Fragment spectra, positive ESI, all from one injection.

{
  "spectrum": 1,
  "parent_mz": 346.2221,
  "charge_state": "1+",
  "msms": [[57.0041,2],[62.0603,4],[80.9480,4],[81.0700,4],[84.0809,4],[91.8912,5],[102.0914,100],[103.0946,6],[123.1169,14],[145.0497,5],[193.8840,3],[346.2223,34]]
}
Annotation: C17H32NO6+; most likely C17H31NO6 as [M+H]+. No structure assigned. Estimated probability 0.99. Retention 1.2 min.
Fragment ions: m/z 346.2223 C17H32NO6+ precursor | m/z 145.0497 C6H9O4+ | m/z 123.1169 C9H15+ | m/z 102.0914 C5H12NO+ | m/z 62.0603 C2H8NO+
Possible structures for C17H31NO6 [M+H]+ (probability): CC1(C)CC(OC(=O)CCC(=O)OCCO)CC(C)(C)N1CCO (in silico) 0.16 | CC1(C)CC(OCCOC(=O)CCC(=O)O)CC(C)(C)N1CCO (in silico) 0.05 | none of these 0.79

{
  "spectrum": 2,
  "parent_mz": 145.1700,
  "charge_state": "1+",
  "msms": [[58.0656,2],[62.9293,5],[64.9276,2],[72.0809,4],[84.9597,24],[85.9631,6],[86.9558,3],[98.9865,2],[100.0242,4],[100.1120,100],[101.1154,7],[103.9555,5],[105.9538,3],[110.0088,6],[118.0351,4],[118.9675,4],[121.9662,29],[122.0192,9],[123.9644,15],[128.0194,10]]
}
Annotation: C8H21N2+; most likely C8H20N2 as [M+H]+. No structure assigned. Likely class: Organonitrogen compounds. Estimated probability 0.91. Retention 1.5 min.
Fragment ions: m/z 100.1120 C6H14N+ (loss of C2H7N) | m/z 72.0809 C4H10N+ (loss of C4H11N)
Possible structures for C8H20N2 [M+H]+ (probability): N,N'-diethylbutane-1,4-diamine, CCNCCCCNCC 0.27 | none of these 0.73

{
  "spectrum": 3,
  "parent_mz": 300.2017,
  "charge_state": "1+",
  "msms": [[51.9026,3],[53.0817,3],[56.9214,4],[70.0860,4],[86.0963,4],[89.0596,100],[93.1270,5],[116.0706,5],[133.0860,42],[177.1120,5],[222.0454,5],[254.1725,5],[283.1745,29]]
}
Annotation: [M+NH4]+ of C12H26O7: Hexaethylene glycol, OCCOCCOCCOCCOCCOCCO. Likely class: Organooxygen compounds. Estimated probability 0.92. Retention 1.9 min.
Fragment ions: m/z 283.1745 C12H27O7+ (loss of NH3) | m/z 133.0860 C6H13O3+ (*CCOCCOCCO) | m/z 89.0596 C4H9O2+ (*CCOCCO)
Possible structures for C12H26O7 [M+NH4]+ (probability): Hexaethylene glycol, OCCOCCOCCOCCOCCOCCO 0.92 | none of these 0.08

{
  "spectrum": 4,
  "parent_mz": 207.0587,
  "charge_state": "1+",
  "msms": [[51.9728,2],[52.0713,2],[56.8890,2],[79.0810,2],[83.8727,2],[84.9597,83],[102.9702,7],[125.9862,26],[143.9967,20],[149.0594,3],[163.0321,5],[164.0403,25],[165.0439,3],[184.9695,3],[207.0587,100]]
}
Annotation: Unknown. Retention 2.0 min.

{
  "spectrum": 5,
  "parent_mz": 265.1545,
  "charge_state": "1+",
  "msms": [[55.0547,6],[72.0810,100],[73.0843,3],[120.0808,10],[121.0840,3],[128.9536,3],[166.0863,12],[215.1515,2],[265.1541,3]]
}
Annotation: [M+H]+ of Valylphenylalanine (C14H20N2O3); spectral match. CC(C)C(N)C(=O)NC(Cc1ccccc1)C(=O)O. Belongs to Carboxylic acids and derivatives. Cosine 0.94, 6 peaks. Retention 2.0 min.
Fragment ions: m/z 265.1541 C14H21N2O3+ precursor | m/z 166.0863 C9H12NO2+ (*NC(Cc1ccccc1)C(=O)O) | m/z 120.0808 C8H10N+ phenylalanine immonium | m/z 72.0810 C4H10N+ valine immonium | m/z 55.0547 C4H7+

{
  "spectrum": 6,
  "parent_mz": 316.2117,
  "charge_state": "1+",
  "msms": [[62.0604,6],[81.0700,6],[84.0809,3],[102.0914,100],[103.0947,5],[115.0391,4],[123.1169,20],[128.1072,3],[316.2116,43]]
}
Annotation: C16H30NO5+; most likely C16H29NO5 as [M+H]+. No structure assigned. Likely class: Fatty Acyls. Estimated probability 0.92. Retention 2.1 min.
Fragment ions: m/z 316.2116 C16H30NO5+ precursor | m/z 123.1169 C9H15+ (loss of C7H15NO5) | m/z 102.0914 C5H12NO+ | m/z 81.0700 C6H9+ | m/z 62.0604 C2H8NO+
Possible structures for C16H29NO5 [M+H]+ (probability): COC(=O)CCC(=O)OCCN1C(C)(C)CC(O)CC1(C)C 0.11 | CC1(C)CC(OC(=O)CCCC(=O)O)CC(C)(C)N1CCO (in silico) 0.03 | COC(=O)CCC(=O)OC1CC(C)(C)N(CCO)C(C)(C)C1 (in silico) 0.03 | none of these 0.83

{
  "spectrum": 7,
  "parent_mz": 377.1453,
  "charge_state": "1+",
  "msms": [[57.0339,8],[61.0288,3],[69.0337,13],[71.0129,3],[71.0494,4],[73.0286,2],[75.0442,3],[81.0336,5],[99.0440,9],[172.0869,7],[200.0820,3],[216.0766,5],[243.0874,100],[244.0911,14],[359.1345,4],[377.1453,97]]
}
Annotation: [M+H]+, C17H20N4O6, Cc1cc2nc3c(=O)[nH]c(=O)nc-3n(CC(O)C(O)C(O)CO)c2cc1C, Riboflavin [level 2]. Compound class: Pteridines and derivatives. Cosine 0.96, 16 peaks. Retention 2.4 min.
Fragment ions: m/z 377.1453 C17H21N4O6+ precursor | m/z 359.1345 C17H19N4O5+ (loss of H2O) | m/z 243.0874 C12H11N4O2+ (*n1c2nc(=O)[nH]c(=O)c-2nc2cc(C)c(C)cc21) | m/z 216.0766 C11H10N3O2+ (loss of C6H11NO4) | m/z 200.0820 C11H10N3O+ (loss of C6H11NO5) | m/z 172.0869 C10H10N3+ | m/z 99.0440 C5H7O2+ | m/z 81.0336 C5H5O+ | m/z 75.0442 C3H7O2+ | m/z 73.0286 C3H5O2+ | m/z 71.0494 C4H7O+ | m/z 71.0129 C3H3O2+ | m/z 69.0337 C4H5O+ | m/z 61.0288 C2H5O2+ | m/z 57.0339 C3H5O+

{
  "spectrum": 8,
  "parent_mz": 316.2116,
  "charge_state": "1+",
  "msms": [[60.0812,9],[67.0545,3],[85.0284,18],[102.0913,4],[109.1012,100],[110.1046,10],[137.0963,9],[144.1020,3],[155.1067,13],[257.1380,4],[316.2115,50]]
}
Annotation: Composition C16H30NO5+; not identified further. Likely class: Fatty Acyls. Estimated probability 1.00. Retention 2.5 min.
Fragment ions: m/z 316.2115 C16H30NO5+ precursor | m/z 257.1380 C13H21O5+ (loss of C3H9N) | m/z 155.1067 C9H15O2+ (loss of C7H15NO3) | m/z 137.0963 C9H13O+ (loss of C7H17NO4) | m/z 109.1012 C8H13+ | m/z 102.0913 C5H12NO+ | m/z 85.0284 C4H5O2+ | m/z 60.0812 C3H10N+

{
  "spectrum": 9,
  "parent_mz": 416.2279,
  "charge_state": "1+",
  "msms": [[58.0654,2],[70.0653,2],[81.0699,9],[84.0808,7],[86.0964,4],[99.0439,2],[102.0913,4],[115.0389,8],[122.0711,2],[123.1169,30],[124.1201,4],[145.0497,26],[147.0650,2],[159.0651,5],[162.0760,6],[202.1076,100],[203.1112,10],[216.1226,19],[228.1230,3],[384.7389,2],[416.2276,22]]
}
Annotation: C20H34NO8+; most likely C20H33NO8 as [M+H]+. No structure assigned. Estimated probability 0.93. Retention 2.6 min.
Fragment ions: m/z 416.2276 C20H34NO8+ precursor | m/z 216.1226 C10H18NO4+ | m/z 202.1076 C9H16NO4+ | m/z 162.0760 C6H12NO4+ | m/z 159.0651 C7H11O4+ | m/z 145.0497 C6H9O4+ | m/z 123.1169 C9H15+ | m/z 115.0389 C5H7O3+ | m/z 102.0913 C5H12NO+ | m/z 86.0964 C5H12N+ | m/z 84.0808 C5H10N+ | m/z 81.0699 C6H9+
Possible structures for C20H33NO8 [M+H]+ (probability): COC(=O)CCC(=O)OC1CC(C)(C)N(CCOC(=O)CCC(=O)O)C(C)(C)C1 (in silico) 0.21 | none of these 0.79

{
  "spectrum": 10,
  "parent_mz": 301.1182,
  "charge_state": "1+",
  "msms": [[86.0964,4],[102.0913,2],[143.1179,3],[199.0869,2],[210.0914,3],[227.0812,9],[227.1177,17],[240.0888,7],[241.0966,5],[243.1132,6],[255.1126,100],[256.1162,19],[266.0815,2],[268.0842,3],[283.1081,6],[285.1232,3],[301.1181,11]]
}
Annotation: Composition C16H17N2O4+; not identified further. Estimated probability 1.00. Retention 2.6 min.
Fragment ions: m/z 301.1181 C16H17N2O4+ precursor | m/z 283.1081 C16H15N2O3+ (loss of H2O) | m/z 255.1126 C15H15N2O2+ (loss of CH2O2) | m/z 243.1132 C14H15N2O2+ (loss of C2H2O2) | m/z 241.0966 C14H13N2O2+ (loss of C2H4O2) | m/z 227.1177 C14H15N2O+ (loss of C2H2O3) | m/z 227.0812 C13H11N2O2+ (loss of C3H6O2)

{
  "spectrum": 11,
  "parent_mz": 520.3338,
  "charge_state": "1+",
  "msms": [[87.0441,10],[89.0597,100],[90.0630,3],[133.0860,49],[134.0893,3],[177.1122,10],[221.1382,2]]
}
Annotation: [M+NH4]+ of undecaethylene glycol (C22H46O12); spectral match. C(COCCOCCOCCOCCO)OCCOCCOCCOCCOCCOCCO. (Organooxygen compounds). Retention 2.6 min.
Fragment ions: m/z 221.1382 C10H21O5+ (*CCOCCOCCOCCOCCO) | m/z 177.1122 C8H17O4+ (*CCOCCOCCOCCO) | m/z 133.0860 C6H13O3+ (*CCOCCOCCO) | m/z 89.0597 C4H9O2+ (*CCOCCO) | m/z 87.0441 C4H7O2+

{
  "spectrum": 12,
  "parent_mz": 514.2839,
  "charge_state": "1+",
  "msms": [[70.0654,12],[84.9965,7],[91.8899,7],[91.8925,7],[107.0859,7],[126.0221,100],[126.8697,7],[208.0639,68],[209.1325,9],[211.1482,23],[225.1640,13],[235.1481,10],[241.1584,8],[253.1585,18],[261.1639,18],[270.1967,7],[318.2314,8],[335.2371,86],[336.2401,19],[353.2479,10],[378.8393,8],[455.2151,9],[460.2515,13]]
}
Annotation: Composition C26H44NO7S+; not identified further. Likely class: Steroids and steroid derivatives. Estimated probability 1.00. Retention 2.9 min.
Fragment ions: m/z 460.2515 C26H38NO4S+ (loss of 3 H2O) | m/z 353.2479 C24H33O2+ (loss of C2H11NO5S) | m/z 335.2371 C24H31O+ (loss of C2H13NO6S) | m/z 261.1639 C20H21+ | m/z 253.1585 C18H21O+ | m/z 241.1584 C17H21O+ | m/z 235.1481 C18H19+ | m/z 225.1640 C17H21+ | m/z 211.1482 C16H19+ | m/z 209.1325 C16H17+ | m/z 208.0639 C7H14NO4S+ | m/z 126.0221 C2H8NO3S+ | m/z 107.0859 C8H11+ | m/z 70.0654 C4H8N+

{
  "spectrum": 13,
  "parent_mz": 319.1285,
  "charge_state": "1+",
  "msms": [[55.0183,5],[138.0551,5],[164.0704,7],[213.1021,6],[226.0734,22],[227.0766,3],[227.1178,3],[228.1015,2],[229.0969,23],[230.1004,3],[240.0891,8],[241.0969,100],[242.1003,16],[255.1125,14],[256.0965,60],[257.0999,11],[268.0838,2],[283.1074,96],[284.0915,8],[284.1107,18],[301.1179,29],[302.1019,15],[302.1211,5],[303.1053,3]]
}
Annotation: C16H19N2O5+; most likely C16H18N2O5 as [M+H]+. No structure assigned. Estimated probability 0.98. Retention 2.9 min.
Fragment ions: m/z 302.1019 C16H16NO5+ (loss of NH3) | m/z 301.1179 C16H17N2O4+ (loss of H2O) | m/z 284.0915 C16H14NO4+ (loss of H2O + NH3) | m/z 283.1074 C16H15N2O3+ (loss of 2 H2O) | m/z 256.0965 C15H14NO3+ (loss of CH5NO2) | m/z 255.1125 C15H15N2O2+ (loss of CH2O2 + H2O) | m/z 241.0969 C14H13N2O2+ (loss of C2H6O3) | m/z 229.0969 C13H13N2O2+ (loss of C3H6O3) | m/z 226.0734 C13H10N2O2+• | m/z 213.1021 C13H13N2O+ (loss of C3H6O4) | m/z 164.0704 C9H10NO2+ (loss of C7H9NO3) | m/z 138.0551 C7H8NO2+ (loss of C9H11NO3) | m/z 55.0183 C3H3O+
Possible structures for C16H18N2O5 [M+H]+ (probability): C=CC1=C(C)C(=O)NC1(O)C=C1NC(=O)C(CCC(=O)O)=C1C 0.19 | C=CC1=C(C)C(=O)NC1=CC1(O)NC(=O)C(CCC(=O)O)=C1C 0.08 | C=CC1=C(C)C(O)(C=C2NC(=O)C(CCC(=O)O)=C2C)NC1=O 0.06 | none of these 0.67

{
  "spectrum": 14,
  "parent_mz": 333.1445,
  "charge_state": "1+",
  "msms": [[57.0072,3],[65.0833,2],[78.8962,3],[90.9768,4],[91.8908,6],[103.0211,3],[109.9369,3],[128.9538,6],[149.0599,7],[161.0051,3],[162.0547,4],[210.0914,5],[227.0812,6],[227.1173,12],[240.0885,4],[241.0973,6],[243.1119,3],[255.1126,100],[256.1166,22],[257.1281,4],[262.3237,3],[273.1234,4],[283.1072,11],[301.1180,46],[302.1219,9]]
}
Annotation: C17H21N2O5+; most likely C17H20N2O5 as [M+H]+. No structure assigned. Estimated probability 0.97. Retention 3.0 min.
Fragment ions: m/z 301.1180 C16H17N2O4+ (loss of CH4O) | m/z 283.1072 C16H15N2O3+ (loss of CH6O2) | m/z 257.1281 C15H17N2O2+ (loss of C2H4O3) | m/z 255.1126 C15H15N2O2+ (loss of C2H6O3) | m/z 241.0973 C14H13N2O2+ (loss of C3H8O3) | m/z 227.1173 C14H15N2O+ (loss of C3H6O4) | m/z 227.0812 C13H11N2O2+ (loss of C4H10O3) | m/z 210.0914 C14H12NO+ (loss of C3H9NO4) | m/z 149.0599 C9H9O2+ (loss of C8H12N2O3)

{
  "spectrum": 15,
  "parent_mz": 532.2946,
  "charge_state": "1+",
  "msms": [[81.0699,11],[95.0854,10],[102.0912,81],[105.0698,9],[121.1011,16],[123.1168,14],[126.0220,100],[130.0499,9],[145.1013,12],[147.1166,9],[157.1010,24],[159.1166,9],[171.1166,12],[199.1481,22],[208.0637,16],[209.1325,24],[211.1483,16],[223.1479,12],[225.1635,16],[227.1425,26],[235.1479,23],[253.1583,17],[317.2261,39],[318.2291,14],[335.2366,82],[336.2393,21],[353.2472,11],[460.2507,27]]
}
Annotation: C26H46NO8S+; most likely C26H45NO8S as [M+H]+. No structure assigned. Likely class: Steroids and steroid derivatives. Estimated probability 0.93. Retention 3.0 min.
Fragment ions: m/z 460.2507 C26H38NO4S+ (loss of H8O4) | m/z 353.2472 C24H33O2+ (loss of C2H13NO6S) | m/z 335.2366 C24H31O+ (loss of C2H15NO7S) | m/z 317.2261 C24H29+ | m/z 253.1583 C18H21O+ | m/z 235.1479 C18H19+ | m/z 227.1425 C16H19O+ | m/z 225.1635 C17H21+ | m/z 223.1479 C17H19+ | m/z 211.1483 C16H19+ | m/z 209.1325 C16H17+ | m/z 208.0637 C7H14NO4S+ | m/z 199.1481 C15H19+ | m/z 171.1166 C13H15+ | m/z 159.1166 C12H15+ | m/z 157.1010 C12H13+ | m/z 147.1166 C11H15+ | m/z 145.1013 C11H13+ | m/z 130.0499 C5H8NO3+ | m/z 126.0220 C2H8NO3S+ | m/z 123.1168 C9H15+ | m/z 121.1011 C9H13+ | m/z 105.0698 C8H9+ | m/z 102.0912 C5H12NO+ | m/z 95.0854 C7H11+ | m/z 81.0699 C6H9+
Possible structures for C26H45NO8S [M+H]+ (probability): CC(CCC(=O)NCCS(=O)(=O)O)C1CCC2(O)C3C(O)CC4CC(O)CC(O)C4(C)C3CCC12C 0.04 | CC(CCC(=O)NCCS(=O)(=O)O)C1CCC2C3C(O)C(O)C4CC(O)CCC4(C)C3CC(O)C12C (in silico) 0.03 | CC(CCC(=O)NCCS(=O)(=O)O)C1CCC2C3C(O)CC4CC(O)CC(O)C4(C)C3CC(O)C12C (in silico) 0.03 | none of these 0.90

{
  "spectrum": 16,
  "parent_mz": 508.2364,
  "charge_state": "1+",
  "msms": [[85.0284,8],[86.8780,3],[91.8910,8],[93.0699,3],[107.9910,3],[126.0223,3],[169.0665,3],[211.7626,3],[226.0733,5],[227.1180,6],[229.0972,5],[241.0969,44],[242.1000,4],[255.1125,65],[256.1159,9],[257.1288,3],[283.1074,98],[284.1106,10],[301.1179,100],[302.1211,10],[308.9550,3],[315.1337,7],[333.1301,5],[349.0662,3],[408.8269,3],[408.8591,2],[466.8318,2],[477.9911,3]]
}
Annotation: Not annotated. Retention 3.0 min.

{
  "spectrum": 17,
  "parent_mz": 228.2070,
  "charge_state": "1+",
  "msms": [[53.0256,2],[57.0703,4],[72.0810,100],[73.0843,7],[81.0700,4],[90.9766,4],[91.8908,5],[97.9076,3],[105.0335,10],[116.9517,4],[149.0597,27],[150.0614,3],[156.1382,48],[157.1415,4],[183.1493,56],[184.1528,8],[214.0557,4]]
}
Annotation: Composition C12H26N3O+; not identified further. Estimated probability 0.92. Retention 3.2 min.
Fragment ions: m/z 183.1493 C10H19N2O+ (loss of C2H7N) | m/z 156.1382 C9H18NO+ (loss of C3H8N2) | m/z 105.0335 C7H5O+ (loss of C5H21N3) | m/z 72.0810 C4H10N+ (loss of C8H16N2O)

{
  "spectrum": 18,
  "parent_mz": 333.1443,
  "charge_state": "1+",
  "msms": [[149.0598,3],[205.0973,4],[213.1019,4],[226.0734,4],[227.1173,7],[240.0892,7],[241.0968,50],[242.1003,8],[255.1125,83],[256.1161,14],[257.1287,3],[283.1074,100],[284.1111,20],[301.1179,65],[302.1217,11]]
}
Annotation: C17H21N2O5+; most likely C17H20N2O5 as [M+H]+. No structure assigned. Estimated probability 0.96. Retention 3.3 min.
Fragment ions: m/z 301.1179 C16H17N2O4+ (loss of CH4O) | m/z 283.1074 C16H15N2O3+ (loss of CH6O2) | m/z 255.1125 C15H15N2O2+ (loss of C2H6O3) | m/z 241.0968 C14H13N2O2+ (loss of C3H8O3) | m/z 227.1173 C14H15N2O+ (loss of C3H6O4) | m/z 213.1019 C13H13N2O+ (loss of C4H8O4)

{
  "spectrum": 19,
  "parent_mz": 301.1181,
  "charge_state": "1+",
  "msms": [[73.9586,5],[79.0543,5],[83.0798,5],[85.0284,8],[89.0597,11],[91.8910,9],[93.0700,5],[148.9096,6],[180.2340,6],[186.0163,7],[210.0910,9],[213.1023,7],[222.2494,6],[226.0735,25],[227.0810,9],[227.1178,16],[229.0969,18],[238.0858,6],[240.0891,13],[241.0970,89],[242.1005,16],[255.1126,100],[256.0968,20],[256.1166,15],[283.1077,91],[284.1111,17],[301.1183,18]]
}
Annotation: Composition C16H17N2O4+; not identified further. Estimated probability 1.00. Retention 3.4 min.
Fragment ions: m/z 301.1183 C16H17N2O4+ precursor | m/z 283.1077 C16H15N2O3+ (loss of H2O) | m/z 256.0968 C15H14NO3+ (loss of CH3NO) | m/z 255.1126 C15H15N2O2+ (loss of CH2O2) | m/z 241.0970 C14H13N2O2+ (loss of C2H4O2) | m/z 240.0891 C14H12N2O2+• | m/z 238.0858 C15H12NO2+ (loss of CH5NO2) | m/z 229.0969 C13H13N2O2+ (loss of C3H4O2) | m/z 227.1178 C14H15N2O+ (loss of C2H2O3) | m/z 227.0810 C13H11N2O2+ (loss of C3H6O2) | m/z 226.0735 C13H10N2O2+• | m/z 213.1023 C13H13N2O+ (loss of C3H4O3) | m/z 210.0910 C14H12NO+ (loss of C2H5NO3) | m/z 93.0700 C7H9+ | m/z 85.0284 C4H5O2+ | m/z 79.0543 C6H7+

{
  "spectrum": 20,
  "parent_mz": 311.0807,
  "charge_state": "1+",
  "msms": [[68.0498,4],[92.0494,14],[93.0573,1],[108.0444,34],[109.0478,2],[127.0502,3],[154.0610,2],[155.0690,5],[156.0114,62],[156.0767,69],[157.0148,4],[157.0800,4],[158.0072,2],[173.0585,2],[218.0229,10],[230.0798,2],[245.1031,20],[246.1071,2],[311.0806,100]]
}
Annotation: C12H14N4O4S, seen as [M+H]+. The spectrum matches Sulfadimethoxine, COc1cc(NS(=O)(=O)c2ccc(N)cc2)nc(OC)n1 (MSI level 2). The isomer Sulfadoxine (COc1ncnc(NS(=O)(=O)c2ccc(N)cc2)c1OC) fits about as well. (Benzenoids > Benzene and substituted derivatives). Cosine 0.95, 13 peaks. Retention 3.4 min.
Fragment ions: m/z 311.0806 C12H15N4O4S+ precursor | m/z 245.1031 C12H13N4O2+ (loss of H2O2S) | m/z 218.0229 C6H8N3O4S+ (loss of C6H7N) | m/z 156.0767 C6H10N3O2+ (loss of C6H5NO2S) | m/z 156.0114 C6H6NO2S+ (loss of C6H9N3O2) | m/z 154.0610 C6H8N3O2+ (loss of C6H7NO2S) | m/z 127.0502 C5H7N2O2+ (loss of C7H8N2O2S) | m/z 108.0444 C6H6NO+ | m/z 92.0494 C6H6N+

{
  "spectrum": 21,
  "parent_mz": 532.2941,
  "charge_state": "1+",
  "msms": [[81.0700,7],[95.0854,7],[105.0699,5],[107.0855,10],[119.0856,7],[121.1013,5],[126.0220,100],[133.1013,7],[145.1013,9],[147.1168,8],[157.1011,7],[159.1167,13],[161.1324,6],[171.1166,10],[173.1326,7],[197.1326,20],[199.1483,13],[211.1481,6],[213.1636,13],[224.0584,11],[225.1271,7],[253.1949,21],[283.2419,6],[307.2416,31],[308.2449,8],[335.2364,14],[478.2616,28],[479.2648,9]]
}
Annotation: Level 3: related to the [M+H]+ ion of taurohyocholic acid, CC(CCC(=O)NCCS(=O)(=O)O)C1CCC2C3C(O)C(O)C4CC(O)CCC4(C)C3CCC12C, with +O (+15.9949 Da). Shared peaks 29, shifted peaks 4. Likely C26H45NO8S, observed as [M+H]+. Treat the relationship as a lead only. Retention 3.4 min.
Fragment ions: m/z 335.2364 C24H31O+ (loss of C2H15NO7S) | m/z 225.1271 C16H17O+ | m/z 224.0584 C7H14NO5S+ | m/z 213.1636 C16H21+ | m/z 211.1481 C16H19+ | m/z 199.1483 C15H19+ | m/z 197.1326 C15H17+ | m/z 173.1326 C13H17+ | m/z 171.1166 C13H15+ | m/z 161.1324 C12H17+ | m/z 159.1167 C12H15+ | m/z 157.1011 C12H13+ | m/z 147.1168 C11H15+ | m/z 145.1013 C11H13+ | m/z 133.1013 C10H13+ | m/z 126.0220 C2H8NO3S+ | m/z 121.1013 C9H13+ | m/z 119.0856 C9H11+ | m/z 107.0855 C8H11+ | m/z 105.0699 C8H9+ | m/z 95.0854 C7H11+ | m/z 81.0700 C6H9+

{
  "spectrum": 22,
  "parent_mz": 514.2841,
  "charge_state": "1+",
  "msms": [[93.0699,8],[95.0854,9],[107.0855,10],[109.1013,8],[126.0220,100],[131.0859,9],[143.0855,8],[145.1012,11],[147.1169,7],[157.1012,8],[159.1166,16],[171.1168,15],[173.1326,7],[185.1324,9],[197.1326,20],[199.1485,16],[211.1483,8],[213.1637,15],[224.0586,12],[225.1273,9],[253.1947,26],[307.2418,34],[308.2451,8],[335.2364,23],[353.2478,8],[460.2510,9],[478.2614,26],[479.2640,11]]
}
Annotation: C26H44NO7S+; most likely C26H43NO7S as [M+H]+. No structure assigned. Likely class: Steroids and steroid derivatives. Estimated probability 0.92. Retention 3.4 min.
Fragment ions: m/z 478.2614 C26H40NO5S+ (loss of 2 H2O) | m/z 460.2510 C26H38NO4S+ (loss of 3 H2O) | m/z 353.2478 C24H33O2+ (loss of C2H11NO5S) | m/z 335.2364 C24H31O+ (loss of C2H13NO6S) | m/z 307.2418 C23H31+ | m/z 253.1947 C19H25+ | m/z 225.1273 C16H17O+ | m/z 224.0586 C7H14NO5S+ | m/z 213.1637 C16H21+ | m/z 211.1483 C16H19+ | m/z 199.1485 C15H19+ | m/z 197.1326 C15H17+ | m/z 185.1324 C14H17+ | m/z 173.1326 C13H17+ | m/z 171.1168 C13H15+ | m/z 159.1166 C12H15+ | m/z 157.1012 C12H13+ | m/z 147.1169 C11H15+ | m/z 145.1012 C11H13+ | m/z 143.0855 C11H11+ | m/z 131.0859 C10H11+ | m/z 126.0220 C2H8NO3S+ | m/z 109.1013 C8H13+ | m/z 107.0855 C8H11+ | m/z 95.0854 C7H11+ | m/z 93.0699 C7H9+
Possible structures for C26H43NO7S [M+H]+ (probability): CC(=CCC(=O)NCCS(=O)(=O)O)C1CCC2C3C(O)C(O)C4CC(O)CCC4(C)C3CCC12C (in silico) 0.20 | CC(C=CC(=O)NCCS(=O)(=O)O)C1CCC2C3C(O)CC4CC(O)CCC4(C)C3CC(O)C12C (in silico) 0.03 | none of these 0.77

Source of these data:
Organism: Mus sp.
MS platform: Q Exactive
Preparation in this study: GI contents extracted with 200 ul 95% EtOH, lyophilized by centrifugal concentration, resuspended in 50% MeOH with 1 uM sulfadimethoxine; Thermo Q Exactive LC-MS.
Material: large intestine lumen contents
Dataset: Mice GI lumen contents
Keywords: Metabolomics, Mice, Mice GI contents
